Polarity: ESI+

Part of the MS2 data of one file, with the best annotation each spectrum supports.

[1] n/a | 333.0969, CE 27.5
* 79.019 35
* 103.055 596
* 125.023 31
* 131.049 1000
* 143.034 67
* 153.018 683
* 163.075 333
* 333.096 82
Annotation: C17H17O7+; most likely C17H16O7 as [M+H]+. No structure assigned. (p = 0.91).
Candidates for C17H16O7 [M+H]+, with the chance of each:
  COc1cc(C=CCOC(=O)c2cc(O)c(O)c(O)c2)ccc1O (in silico): 0.24
  not listed: 0.76
Assigned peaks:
  m/z 333.096 C17H17O7+ precursor
  m/z 163.075 C10H11O2+
  m/z 153.018 C7H5O4+
  m/z 143.034 C6H7O4+
  m/z 131.049 C9H7O+
  m/z 103.055 C8H7+

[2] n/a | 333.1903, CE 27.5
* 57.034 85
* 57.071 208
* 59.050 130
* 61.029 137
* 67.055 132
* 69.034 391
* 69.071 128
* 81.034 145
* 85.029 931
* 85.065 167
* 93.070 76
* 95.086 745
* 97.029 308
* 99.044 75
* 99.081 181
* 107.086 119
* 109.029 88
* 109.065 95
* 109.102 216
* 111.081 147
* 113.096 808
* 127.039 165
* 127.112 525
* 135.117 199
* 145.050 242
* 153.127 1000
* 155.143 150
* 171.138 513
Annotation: Ion formula C16H29O7+; adduct and structure open. (p = 1.00).
Assigned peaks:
  m/z 171.138 C10H19O2+
  m/z 155.143 C10H19O+
  m/z 153.127 C10H17O+
  m/z 145.050 C6H9O4+
  m/z 135.117 C10H15+
  m/z 127.112 C8H15O+
  m/z 127.039 C6H7O3+
  m/z 113.096 C7H13O+
  m/z 111.081 C7H11O+
  m/z 109.102 C8H13+
  m/z 109.065 C7H9O+
  m/z 109.029 C6H5O2+
  m/z 107.086 C8H11+
  m/z 99.081 C6H11O+
  m/z 99.044 C5H7O2+
  m/z 97.029 C5H5O2+
  m/z 95.086 C7H11+
  m/z 93.070 C7H9+
  m/z 85.065 C5H9O+
  m/z 85.029 C4H5O2+
  m/z 81.034 C5H5O+
  m/z 69.071 C5H9+
  m/z 69.034 C4H5O+
  m/z 67.055 C5H7+
  m/z 61.029 C2H5O2+
  m/z 59.050 C3H7O+
  m/z 57.071 C4H9+
  m/z 57.034 C3H5O+

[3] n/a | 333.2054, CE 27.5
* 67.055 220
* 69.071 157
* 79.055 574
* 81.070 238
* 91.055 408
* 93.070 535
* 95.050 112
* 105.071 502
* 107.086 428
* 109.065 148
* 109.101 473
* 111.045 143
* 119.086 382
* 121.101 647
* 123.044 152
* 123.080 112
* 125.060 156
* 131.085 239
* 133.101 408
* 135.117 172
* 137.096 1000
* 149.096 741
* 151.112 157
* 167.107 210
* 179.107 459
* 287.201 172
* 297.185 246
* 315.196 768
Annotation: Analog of 7-ethenyl-1,4a,7-trimethyl-6-oxo-2,3,4,8,8a,9,10,10a-octahydrophenanthrene-1-carboxylic acid (C=CC1(C)CC2CCC3C(C)(C(=O)O)CCCC3(C)C2=CC1=O); mass difference +15.9949, +O. Formula C20H28O4, [M+H]+. The link is tentative.
Assigned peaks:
  m/z 179.107 C11H15O2+
  m/z 151.112 C10H15O+
  m/z 149.096 C10H13O+
  m/z 137.096 C9H13O+
  m/z 135.117 C10H15+
  m/z 133.101 C10H13+
  m/z 131.085 C10H11+
  m/z 125.060 C7H9O2+
  m/z 123.080 C8H11O+
  m/z 123.044 C7H7O2+
  m/z 121.101 C9H13+
  m/z 119.086 C9H11+
  m/z 111.045 C6H7O2+
  m/z 109.101 C8H13+
  m/z 109.065 C7H9O+
  m/z 107.086 C8H11+
  m/z 105.071 C8H9+
  m/z 95.050 C6H7O+
  m/z 93.070 C7H9+
  m/z 91.055 C7H7+
  m/z 81.070 C6H9+
  m/z 79.055 C6H7+
  m/z 69.071 C5H9+
  m/z 67.055 C5H7+

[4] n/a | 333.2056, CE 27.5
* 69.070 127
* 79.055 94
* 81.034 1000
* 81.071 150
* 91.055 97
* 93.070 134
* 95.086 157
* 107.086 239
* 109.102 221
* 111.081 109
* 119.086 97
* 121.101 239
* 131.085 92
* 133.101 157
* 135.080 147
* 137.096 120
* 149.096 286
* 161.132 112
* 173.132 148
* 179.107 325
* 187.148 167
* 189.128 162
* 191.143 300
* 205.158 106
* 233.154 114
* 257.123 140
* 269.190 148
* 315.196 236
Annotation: C20H29O4+; most likely C20H28O4 as [M+H]+. No structure assigned. (p = 0.91).
Candidates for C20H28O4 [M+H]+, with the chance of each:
  Marrubiin, CC1CC2OC(=O)C3(C)CCCC(C)(C23)C1(O)CCc1ccoc1: 0.08
  CC(=O)C1=CC2C(C)(C)CCCC2(C)C(O)(CCc2ccoc2)O1: 0.03
  not listed: 0.89
Assigned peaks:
  m/z 315.196 C20H27O3+
  m/z 269.190 C19H25O+
  m/z 233.154 C15H21O2+
  m/z 205.158 C14H21O+
  m/z 191.143 C13H19O+
  m/z 189.128 C13H17O+
  m/z 187.148 C14H19+
  m/z 179.107 C11H15O2+
  m/z 173.132 C13H17+
  m/z 161.132 C12H17+
  m/z 149.096 C10H13O+
  m/z 137.096 C9H13O+
  m/z 135.080 C9H11O+
  m/z 133.101 C10H13+
  m/z 131.085 C10H11+
  m/z 121.101 C9H13+
  m/z 119.086 C9H11+
  m/z 111.081 C7H11O+
  m/z 109.102 C8H13+
  m/z 107.086 C8H11+
  m/z 95.086 C7H11+
  m/z 93.070 C7H9+
  m/z 91.055 C7H7+
  m/z 81.071 C6H9+
  m/z 81.034 C5H5O+
  m/z 79.055 C6H7+
  m/z 69.070 C5H9+

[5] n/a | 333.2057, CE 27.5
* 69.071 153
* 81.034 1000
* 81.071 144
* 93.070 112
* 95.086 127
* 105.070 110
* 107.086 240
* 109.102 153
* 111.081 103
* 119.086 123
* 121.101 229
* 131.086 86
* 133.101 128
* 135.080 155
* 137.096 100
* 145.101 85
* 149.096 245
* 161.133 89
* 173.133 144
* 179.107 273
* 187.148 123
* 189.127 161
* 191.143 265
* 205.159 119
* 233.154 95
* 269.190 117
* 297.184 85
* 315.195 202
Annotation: C20H29O4+; most likely C20H28O4 as [M+H]+. No structure assigned. (p = 0.91).
Candidates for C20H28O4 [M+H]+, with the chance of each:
  Marrubiin, CC1CC2OC(=O)C3(C)CCCC(C)(C23)C1(O)CCc1ccoc1: 0.08
  CC(=O)C1=CC2C(C)(C)CCCC2(C)C(O)(CCc2ccoc2)O1: 0.03
  not listed: 0.89
Assigned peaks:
  m/z 315.195 C20H27O3+
  m/z 297.184 C20H25O2+
  m/z 269.190 C19H25O+
  m/z 233.154 C15H21O2+
  m/z 205.159 C14H21O+
  m/z 191.143 C13H19O+
  m/z 189.127 C13H17O+
  m/z 187.148 C14H19+
  m/z 179.107 C11H15O2+
  m/z 173.133 C13H17+
  m/z 161.133 C12H17+
  m/z 149.096 C10H13O+
  m/z 145.101 C11H13+
  m/z 137.096 C9H13O+
  m/z 135.080 C9H11O+
  m/z 133.101 C10H13+
  m/z 131.086 C10H11+
  m/z 121.101 C9H13+
  m/z 119.086 C9H11+
  m/z 111.081 C7H11O+
  m/z 109.102 C8H13+
  m/z 107.086 C8H11+
  m/z 105.070 C8H9+
  m/z 95.086 C7H11+
  m/z 93.070 C7H9+
  m/z 81.071 C6H9+
  m/z 81.034 C5H5O+
  m/z 69.071 C5H9+

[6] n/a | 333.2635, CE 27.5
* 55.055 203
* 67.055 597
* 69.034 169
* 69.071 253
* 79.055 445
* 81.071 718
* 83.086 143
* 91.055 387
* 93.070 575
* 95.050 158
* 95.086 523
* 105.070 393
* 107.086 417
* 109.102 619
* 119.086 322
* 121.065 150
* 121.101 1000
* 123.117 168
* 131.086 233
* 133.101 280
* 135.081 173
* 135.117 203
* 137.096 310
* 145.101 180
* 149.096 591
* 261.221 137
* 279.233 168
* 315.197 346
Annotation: C18H37O5+; most likely C18H36O5 as [M+H]+. No structure assigned. Likely class: Fatty Acyls. (p = 0.93).
Assigned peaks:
  m/z 279.233 C18H31O2+
  m/z 261.221 C18H29O+
  m/z 149.096 C10H13O+
  m/z 145.101 C11H13+
  m/z 137.096 C9H13O+
  m/z 135.117 C10H15+
  m/z 135.081 C9H11O+
  m/z 133.101 C10H13+
  m/z 131.086 C10H11+
  m/z 123.117 C9H15+
  m/z 121.101 C9H13+
  m/z 121.065 C8H9O+
  m/z 119.086 C9H11+
  m/z 109.102 C8H13+
  m/z 107.086 C8H11+
  m/z 105.070 C8H9+
  m/z 95.086 C7H11+
  m/z 95.050 C6H7O+
  m/z 93.070 C7H9+
  m/z 91.055 C7H7+
  m/z 83.086 C6H11+
  m/z 81.071 C6H9+
  m/z 79.055 C6H7+
  m/z 69.071 C5H9+
  m/z 69.034 C4H5O+
  m/z 67.055 C5H7+
  m/z 55.055 C4H7+

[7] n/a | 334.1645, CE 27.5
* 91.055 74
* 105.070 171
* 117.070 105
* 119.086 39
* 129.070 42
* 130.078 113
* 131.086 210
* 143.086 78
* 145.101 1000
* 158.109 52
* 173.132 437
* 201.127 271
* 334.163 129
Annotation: Ion formula C18H24NO5+; adduct and structure open. (p = 0.98).
Assigned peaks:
  m/z 334.163 C18H24NO5+ precursor
  m/z 201.127 C14H17O+
  m/z 173.132 C13H17+
  m/z 145.101 C11H13+
  m/z 143.086 C11H11+
  m/z 131.086 C10H11+
  m/z 130.078 C10H10+•
  m/z 129.070 C10H9+
  m/z 117.070 C9H9+
  m/z 105.070 C8H9+
  m/z 91.055 C7H7+

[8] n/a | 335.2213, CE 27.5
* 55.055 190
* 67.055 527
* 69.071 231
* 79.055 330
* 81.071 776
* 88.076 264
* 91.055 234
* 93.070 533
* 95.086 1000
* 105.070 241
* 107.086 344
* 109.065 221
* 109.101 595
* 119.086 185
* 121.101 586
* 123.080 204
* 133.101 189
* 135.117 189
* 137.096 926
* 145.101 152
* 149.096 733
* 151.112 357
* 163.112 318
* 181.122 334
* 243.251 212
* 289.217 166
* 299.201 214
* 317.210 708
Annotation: Ion formula C20H31O4+; adduct and structure open. (p = 0.99).
Assigned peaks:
  m/z 317.210 C20H29O3+
  m/z 299.201 C20H27O2+
  m/z 289.217 C19H29O2+
  m/z 181.122 C11H17O2+
  m/z 163.112 C11H15O+
  m/z 151.112 C10H15O+
  m/z 149.096 C10H13O+
  m/z 145.101 C11H13+
  m/z 137.096 C9H13O+
  m/z 135.117 C10H15+
  m/z 133.101 C10H13+
  m/z 123.080 C8H11O+
  m/z 121.101 C9H13+
  m/z 119.086 C9H11+
  m/z 109.101 C8H13+
  m/z 109.065 C7H9O+
  m/z 107.086 C8H11+
  m/z 105.070 C8H9+
  m/z 95.086 C7H11+
  m/z 93.070 C7H9+
  m/z 91.055 C7H7+
  m/z 81.071 C6H9+
  m/z 79.055 C6H7+
  m/z 69.071 C5H9+
  m/z 67.055 C5H7+
  m/z 55.055 C4H7+

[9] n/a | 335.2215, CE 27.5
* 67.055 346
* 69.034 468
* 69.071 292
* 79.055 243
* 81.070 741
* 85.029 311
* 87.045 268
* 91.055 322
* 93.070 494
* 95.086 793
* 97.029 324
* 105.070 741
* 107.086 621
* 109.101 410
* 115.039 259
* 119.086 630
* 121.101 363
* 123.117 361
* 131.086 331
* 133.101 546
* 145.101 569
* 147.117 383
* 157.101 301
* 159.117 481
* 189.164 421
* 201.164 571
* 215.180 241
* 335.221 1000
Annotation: Ion formula C20H31O4+; adduct and structure open. (p = 0.99).
Assigned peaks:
  m/z 335.221 C20H31O4+ precursor
  m/z 215.180 C16H23+
  m/z 201.164 C15H21+
  m/z 189.164 C14H21+
  m/z 159.117 C12H15+
  m/z 157.101 C12H13+
  m/z 147.117 C11H15+
  m/z 145.101 C11H13+
  m/z 133.101 C10H13+
  m/z 131.086 C10H11+
  m/z 123.117 C9H15+
  m/z 121.101 C9H13+
  m/z 119.086 C9H11+
  m/z 115.039 C5H7O3+
  m/z 109.101 C8H13+
  m/z 107.086 C8H11+
  m/z 105.070 C8H9+
  m/z 97.029 C5H5O2+
  m/z 95.086 C7H11+
  m/z 93.070 C7H9+
  m/z 91.055 C7H7+
  m/z 87.045 C4H7O2+
  m/z 85.029 C4H5O2+
  m/z 81.070 C6H9+
  m/z 79.055 C6H7+
  m/z 69.071 C5H9+
  m/z 69.034 C4H5O+
  m/z 67.055 C5H7+

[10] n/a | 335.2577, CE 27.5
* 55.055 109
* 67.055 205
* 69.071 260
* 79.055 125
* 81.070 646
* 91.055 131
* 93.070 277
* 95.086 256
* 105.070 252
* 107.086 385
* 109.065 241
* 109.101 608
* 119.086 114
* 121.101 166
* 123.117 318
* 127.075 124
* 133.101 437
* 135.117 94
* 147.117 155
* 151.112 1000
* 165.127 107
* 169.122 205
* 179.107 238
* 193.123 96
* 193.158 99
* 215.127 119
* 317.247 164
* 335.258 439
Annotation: Ion formula C21H35O3+; adduct and structure open. (p = 0.97).
Assigned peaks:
  m/z 335.258 C21H35O3+ precursor
  m/z 317.247 C21H33O2+
  m/z 193.158 C13H21O+
  m/z 193.123 C12H17O2+
  m/z 179.107 C11H15O2+
  m/z 169.122 C10H17O2+
  m/z 165.127 C11H17O+
  m/z 151.112 C10H15O+
  m/z 147.117 C11H15+
  m/z 135.117 C10H15+
  m/z 133.101 C10H13+
  m/z 127.075 C7H11O2+
  m/z 123.117 C9H15+
  m/z 121.101 C9H13+
  m/z 119.086 C9H11+
  m/z 109.101 C8H13+
  m/z 109.065 C7H9O+
  m/z 107.086 C8H11+
  m/z 105.070 C8H9+
  m/z 95.086 C7H11+
  m/z 93.070 C7H9+
  m/z 91.055 C7H7+
  m/z 81.070 C6H9+
  m/z 79.055 C6H7+
  m/z 69.071 C5H9+
  m/z 67.055 C5H7+
  m/z 55.055 C4H7+

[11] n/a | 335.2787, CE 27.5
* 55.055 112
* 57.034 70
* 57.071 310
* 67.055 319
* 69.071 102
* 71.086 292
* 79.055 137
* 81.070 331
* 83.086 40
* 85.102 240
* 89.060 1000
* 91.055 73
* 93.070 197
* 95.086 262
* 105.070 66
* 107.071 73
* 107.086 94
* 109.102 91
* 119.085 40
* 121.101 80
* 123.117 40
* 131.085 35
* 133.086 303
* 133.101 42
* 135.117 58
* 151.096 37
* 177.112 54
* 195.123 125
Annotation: C18H39O5+; most likely C18H38O5 as [M+H]+. No structure assigned. (p = 0.98).
Candidates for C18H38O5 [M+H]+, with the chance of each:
  2-[2-[2-(2-decoxyethoxy)ethoxy]ethoxy]ethanol, CCCCCCCCCCOCCOCCOCCOCCO: 0.41
  not listed: 0.59
Assigned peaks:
  m/z 195.123 C8H19O5+
  m/z 135.117 C10H15+
  m/z 133.101 C10H13+
  m/z 123.117 C9H15+
  m/z 121.101 C9H13+
  m/z 119.085 C9H11+
  m/z 109.102 C8H13+
  m/z 107.086 C8H11+
  m/z 107.071 C4H11O3+
  m/z 105.070 C8H9+
  m/z 95.086 C7H11+
  m/z 93.070 C7H9+
  m/z 91.055 C7H7+
  m/z 85.102 C6H13+
  m/z 83.086 C6H11+
  m/z 81.070 C6H9+
  m/z 79.055 C6H7+
  m/z 71.086 C5H11+
  m/z 69.071 C5H9+
  m/z 67.055 C5H7+
  m/z 57.071 C4H9+
  m/z 57.034 C3H5O+
  m/z 55.055 C4H7+

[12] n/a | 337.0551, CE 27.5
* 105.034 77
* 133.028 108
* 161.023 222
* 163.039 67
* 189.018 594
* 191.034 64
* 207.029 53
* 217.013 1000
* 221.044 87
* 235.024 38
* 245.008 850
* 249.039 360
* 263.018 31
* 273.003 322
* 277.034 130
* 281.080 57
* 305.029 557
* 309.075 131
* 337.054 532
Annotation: C15H13O9+; most likely C15H12O9 as [M+H]+. No structure assigned. (p = 0.92).
Candidates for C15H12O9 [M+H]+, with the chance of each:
  COC(=O)Cc1c2c3c(cc(O)c(O)c3oc1=O)OC2C(=O)OC (in silico): 0.14
  COC(=O)C1(OC)CC(=O)c2oc(=O)c3cc(O)c(O)c(O)c3c21 (in silico): 0.03
  not listed: 0.83
Assigned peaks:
  m/z 337.054 C15H13O9+ precursor
  m/z 305.029 C14H9O8+
  m/z 277.034 C13H9O7+
  m/z 249.039 C12H9O6+
  m/z 221.044 C11H9O5+
  m/z 207.029 C10H7O5+
  m/z 191.034 C10H7O4+
  m/z 163.039 C9H7O3+
  m/z 161.023 C9H5O3+
  m/z 133.028 C8H5O2+
  m/z 105.034 C7H5O+

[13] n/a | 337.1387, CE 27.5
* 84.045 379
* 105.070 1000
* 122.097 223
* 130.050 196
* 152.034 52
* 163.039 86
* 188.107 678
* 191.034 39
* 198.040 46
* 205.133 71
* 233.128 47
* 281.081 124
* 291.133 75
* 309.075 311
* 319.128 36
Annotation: C16H21N2O6+; most likely C16H20N2O6 as [M+H]+. No structure assigned. Likely class: Carboxylic acids and derivatives. (p = 0.95).
Candidates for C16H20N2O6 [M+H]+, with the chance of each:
  O=C(O)CC(=O)NC(CCC(=O)NCCc1ccccc1)C(=O)O (in silico): 0.12
  not listed: 0.88
Assigned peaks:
  m/z 291.133 C15H19N2O4+
  m/z 233.128 C13H17N2O2+
  m/z 205.133 C12H17N2O+
  m/z 198.040 C8H8NO5+
  m/z 188.107 C12H14NO+
  m/z 163.039 C9H7O3+
  m/z 152.034 C7H6NO3+
  m/z 130.050 C5H8NO3+
  m/z 122.097 C8H12N+
  m/z 105.070 C8H9+
  m/z 84.045 C4H6NO+

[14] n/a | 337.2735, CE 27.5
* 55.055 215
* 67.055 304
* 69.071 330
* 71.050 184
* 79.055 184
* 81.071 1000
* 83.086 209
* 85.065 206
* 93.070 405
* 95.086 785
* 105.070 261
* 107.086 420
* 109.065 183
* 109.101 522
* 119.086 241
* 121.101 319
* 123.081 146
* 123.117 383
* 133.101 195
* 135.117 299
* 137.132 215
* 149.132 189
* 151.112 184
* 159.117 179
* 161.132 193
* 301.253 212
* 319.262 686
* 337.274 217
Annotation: Ion formula C21H37O3+; adduct and structure open. (p = 0.99).
Assigned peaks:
  m/z 337.274 C21H37O3+ precursor
  m/z 319.262 C21H35O2+
  m/z 301.253 C21H33O+
  m/z 161.132 C12H17+
  m/z 159.117 C12H15+
  m/z 151.112 C10H15O+
  m/z 149.132 C11H17+
  m/z 137.132 C10H17+
  m/z 135.117 C10H15+
  m/z 133.101 C10H13+
  m/z 123.117 C9H15+
  m/z 123.081 C8H11O+
  m/z 121.101 C9H13+
  m/z 119.086 C9H11+
  m/z 109.101 C8H13+
  m/z 109.065 C7H9O+
  m/z 107.086 C8H11+
  m/z 105.070 C8H9+
  m/z 95.086 C7H11+
  m/z 93.070 C7H9+
  m/z 85.065 C5H9O+
  m/z 83.086 C6H11+
  m/z 81.071 C6H9+
  m/z 79.055 C6H7+
  m/z 71.050 C4H7O+
  m/z 69.071 C5H9+
  m/z 67.055 C5H7+
  m/z 55.055 C4H7+

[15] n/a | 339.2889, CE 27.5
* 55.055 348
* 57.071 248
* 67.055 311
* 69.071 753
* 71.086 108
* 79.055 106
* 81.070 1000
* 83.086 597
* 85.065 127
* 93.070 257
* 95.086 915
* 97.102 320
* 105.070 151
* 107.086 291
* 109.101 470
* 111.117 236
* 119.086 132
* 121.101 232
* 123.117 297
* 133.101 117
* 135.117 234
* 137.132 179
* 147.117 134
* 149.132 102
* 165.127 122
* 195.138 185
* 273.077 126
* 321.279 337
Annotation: C21H39O3+; most likely C21H40O4 as [M+H-H2O]+. No structure assigned. Likely class: Glycerolipids. (p = 0.93).
Assigned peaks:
  m/z 321.279 C21H37O2+
  m/z 195.138 C12H19O2+
  m/z 165.127 C11H17O+
  m/z 149.132 C11H17+
  m/z 147.117 C11H15+
  m/z 137.132 C10H17+
  m/z 135.117 C10H15+
  m/z 133.101 C10H13+
  m/z 123.117 C9H15+
  m/z 121.101 C9H13+
  m/z 119.086 C9H11+
  m/z 111.117 C8H15+
  m/z 109.101 C8H13+
  m/z 107.086 C8H11+
  m/z 105.070 C8H9+
  m/z 97.102 C7H13+
  m/z 95.086 C7H11+
  m/z 93.070 C7H9+
  m/z 85.065 C5H9O+
  m/z 83.086 C6H11+
  m/z 81.070 C6H9+
  m/z 79.055 C6H7+
  m/z 71.086 C5H11+
  m/z 69.071 C5H9+
  m/z 67.055 C5H7+
  m/z 57.071 C4H9+
  m/z 55.055 C4H7+

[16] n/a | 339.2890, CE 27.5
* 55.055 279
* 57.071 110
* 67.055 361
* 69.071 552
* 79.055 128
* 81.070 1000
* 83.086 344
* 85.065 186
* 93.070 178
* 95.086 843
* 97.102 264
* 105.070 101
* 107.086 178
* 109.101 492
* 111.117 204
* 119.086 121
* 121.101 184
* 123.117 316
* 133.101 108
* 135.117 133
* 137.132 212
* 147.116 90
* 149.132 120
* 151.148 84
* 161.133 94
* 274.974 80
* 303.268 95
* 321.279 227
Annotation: C21H39O3+; most likely C21H40O4 as [M+H-H2O]+. No structure assigned. Likely class: Glycerolipids. (p = 0.93).
Assigned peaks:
  m/z 321.279 C21H37O2+
  m/z 303.268 C21H35O+
  m/z 161.133 C12H17+
  m/z 151.148 C11H19+
  m/z 149.132 C11H17+
  m/z 147.116 C11H15+
  m/z 137.132 C10H17+
  m/z 135.117 C10H15+
  m/z 133.101 C10H13+
  m/z 123.117 C9H15+
  m/z 121.101 C9H13+
  m/z 119.086 C9H11+
  m/z 111.117 C8H15+
  m/z 109.101 C8H13+
  m/z 107.086 C8H11+
  m/z 105.070 C8H9+
  m/z 97.102 C7H13+
  m/z 95.086 C7H11+
  m/z 93.070 C7H9+
  m/z 85.065 C5H9O+
  m/z 83.086 C6H11+
  m/z 81.070 C6H9+
  m/z 79.055 C6H7+
  m/z 69.071 C5H9+
  m/z 67.055 C5H7+
  m/z 57.071 C4H9+
  m/z 55.055 C4H7+

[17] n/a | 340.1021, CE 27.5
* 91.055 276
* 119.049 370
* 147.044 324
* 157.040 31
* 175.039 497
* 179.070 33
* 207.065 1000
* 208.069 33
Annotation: Ion formula C15H18NO8+; adduct and structure open. (p = 1.00).
Assigned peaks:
  m/z 207.065 C11H11O4+
  m/z 175.039 C10H7O3+
  m/z 147.044 C9H7O2+
  m/z 119.049 C8H7O+
  m/z 91.055 C7H7+

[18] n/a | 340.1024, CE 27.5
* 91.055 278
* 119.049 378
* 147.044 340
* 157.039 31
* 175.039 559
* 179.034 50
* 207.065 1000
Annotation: Ion formula C15H18NO8+; adduct and structure open. (p = 1.00).
Assigned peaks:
  m/z 207.065 C11H11O4+
  m/z 179.034 C9H7O4+
  m/z 175.039 C10H7O3+
  m/z 147.044 C9H7O2+
  m/z 119.049 C8H7O+
  m/z 91.055 C7H7+

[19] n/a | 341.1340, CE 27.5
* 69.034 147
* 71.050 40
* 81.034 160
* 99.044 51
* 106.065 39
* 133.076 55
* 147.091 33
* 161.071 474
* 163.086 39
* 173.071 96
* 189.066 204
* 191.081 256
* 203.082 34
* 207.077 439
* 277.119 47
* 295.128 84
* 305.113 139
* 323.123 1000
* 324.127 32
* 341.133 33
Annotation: C15H21N2O7+; most likely C15H20N2O7 as [M+H]+. No structure assigned. (p = 0.98).
Assigned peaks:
  m/z 341.133 C15H21N2O7+ precursor
  m/z 323.123 C15H19N2O6+
  m/z 305.113 C15H17N2O5+
  m/z 295.128 C14H19N2O5+
  m/z 277.119 C14H17N2O4+
  m/z 207.077 C10H11N2O3+
  m/z 191.081 C10H11N2O2+
  m/z 189.066 C10H9N2O2+
  m/z 173.071 C10H9N2O+
  m/z 161.071 C9H9N2O+
  m/z 133.076 C8H9N2+
  m/z 99.044 C5H7O2+
  m/z 81.034 C5H5O+
  m/z 71.050 C4H7O+
  m/z 69.034 C4H5O+

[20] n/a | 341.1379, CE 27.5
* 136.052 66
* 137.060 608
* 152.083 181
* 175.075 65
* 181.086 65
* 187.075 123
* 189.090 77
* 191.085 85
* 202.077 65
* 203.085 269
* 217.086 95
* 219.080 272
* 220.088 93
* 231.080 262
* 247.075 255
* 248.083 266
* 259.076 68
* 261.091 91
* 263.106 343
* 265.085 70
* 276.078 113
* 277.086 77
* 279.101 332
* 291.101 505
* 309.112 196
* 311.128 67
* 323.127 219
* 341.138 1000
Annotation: Ion formula C20H21O5+; adduct and structure open. (p = 1.00).
Assigned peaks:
  m/z 341.138 C20H21O5+ precursor
  m/z 323.127 C20H19O4+
  m/z 311.128 C19H19O4+
  m/z 309.112 C19H17O4+
  m/z 291.101 C19H15O3+
  m/z 279.101 C18H15O3+
  m/z 277.086 C18H13O3+
  m/z 276.078 C18H12O3+•
  m/z 265.085 C17H13O3+
  m/z 263.106 C18H15O2+
  m/z 261.091 C18H13O2+
  m/z 259.076 C18H11O2+
  m/z 248.083 C17H12O2+•
  m/z 247.075 C17H11O2+
  m/z 231.080 C17H11O+
  m/z 220.088 C16H12O+•
  m/z 219.080 C16H11O+
  m/z 217.086 C13H13O3+
  m/z 203.085 C16H11+
  m/z 202.077 C16H10+•
  m/z 191.085 C15H11+
  m/z 189.090 C12H13O2+
  m/z 187.075 C12H11O2+
  m/z 181.086 C10H13O3+
  m/z 175.075 C11H11O2+
  m/z 152.083 C9H12O2+•
  m/z 137.060 C8H9O2+
  m/z 136.052 C8H8O2+•

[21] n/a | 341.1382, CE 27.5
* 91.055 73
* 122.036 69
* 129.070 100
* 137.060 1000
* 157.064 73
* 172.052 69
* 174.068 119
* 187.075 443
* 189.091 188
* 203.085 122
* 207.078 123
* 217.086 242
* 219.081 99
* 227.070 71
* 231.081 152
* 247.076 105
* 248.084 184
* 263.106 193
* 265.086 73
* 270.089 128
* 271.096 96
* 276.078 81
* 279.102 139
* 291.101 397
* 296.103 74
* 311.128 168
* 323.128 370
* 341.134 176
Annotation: Ion formula C20H21O5+; adduct and structure open. (p = 1.00).
Assigned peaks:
  m/z 323.128 C20H19O4+
  m/z 311.128 C19H19O4+
  m/z 291.101 C19H15O3+
  m/z 279.102 C18H15O3+
  m/z 271.096 C16H15O4+
  m/z 270.089 C16H14O4+•
  m/z 265.086 C17H13O3+
  m/z 263.106 C18H15O2+
  m/z 248.084 C17H12O2+•
  m/z 247.076 C17H11O2+
  m/z 231.081 C17H11O+
  m/z 227.070 C14H11O3+
  m/z 219.081 C16H11O+
  m/z 217.086 C13H13O3+
  m/z 203.085 C16H11+
  m/z 189.091 C12H13O2+
  m/z 187.075 C12H11O2+
  m/z 174.068 C11H10O2+•
  m/z 157.064 C11H9O+
  m/z 137.060 C8H9O2+
  m/z 129.070 C10H9+
  m/z 91.055 C7H7+

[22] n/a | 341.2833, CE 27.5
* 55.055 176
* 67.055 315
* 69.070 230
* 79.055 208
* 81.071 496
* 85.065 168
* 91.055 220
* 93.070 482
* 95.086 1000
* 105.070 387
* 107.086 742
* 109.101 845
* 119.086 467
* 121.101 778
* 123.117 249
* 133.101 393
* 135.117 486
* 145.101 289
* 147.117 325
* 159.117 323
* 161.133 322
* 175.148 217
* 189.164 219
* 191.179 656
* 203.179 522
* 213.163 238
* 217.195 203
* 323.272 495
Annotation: Ion formula C24H37O+; adduct and structure open. (p = 0.99).
Assigned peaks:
  m/z 217.195 C16H25+
  m/z 213.163 C16H21+
  m/z 203.179 C15H23+
  m/z 191.179 C14H23+
  m/z 189.164 C14H21+
  m/z 175.148 C13H19+
  m/z 161.133 C12H17+
  m/z 159.117 C12H15+
  m/z 147.117 C11H15+
  m/z 145.101 C11H13+
  m/z 135.117 C10H15+
  m/z 133.101 C10H13+
  m/z 123.117 C9H15+
  m/z 121.101 C9H13+
  m/z 119.086 C9H11+
  m/z 109.101 C8H13+
  m/z 107.086 C8H11+
  m/z 105.070 C8H9+
  m/z 95.086 C7H11+
  m/z 93.070 C7H9+
  m/z 91.055 C7H7+
  m/z 85.065 C5H9O+
  m/z 81.071 C6H9+
  m/z 79.055 C6H7+
  m/z 69.070 C5H9+
  m/z 67.055 C5H7+
  m/z 55.055 C4H7+
